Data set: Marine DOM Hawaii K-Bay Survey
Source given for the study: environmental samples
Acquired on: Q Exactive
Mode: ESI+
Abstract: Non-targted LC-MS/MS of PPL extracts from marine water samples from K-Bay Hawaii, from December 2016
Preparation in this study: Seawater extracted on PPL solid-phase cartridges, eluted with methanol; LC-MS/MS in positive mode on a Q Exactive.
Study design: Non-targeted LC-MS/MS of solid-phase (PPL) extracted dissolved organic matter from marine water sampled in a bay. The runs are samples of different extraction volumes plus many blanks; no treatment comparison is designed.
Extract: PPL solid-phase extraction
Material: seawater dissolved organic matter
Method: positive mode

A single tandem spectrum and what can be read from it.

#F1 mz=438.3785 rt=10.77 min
85.0285 / 10 C4H5O2+, 85.1013 / 38 C6H13+, 87.0441 / 8 C4H7O2+
89.0598 / 100, 117.0546 / 7 C5H9O3+, 133.0859 / 73
151.0958 / 8 C6H15O4+, 177.1121 / 15, 221.1163 / 8
239.1490 / 56 C10H23O6+, 357.1473 / 81, 371.1632 / 18
421.3529 / 41 C23H49O6+, 422.3561 / 16
Best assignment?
Ion C23H52NO6+, likely [M+NH4]+ of C23H48O6; structure open.
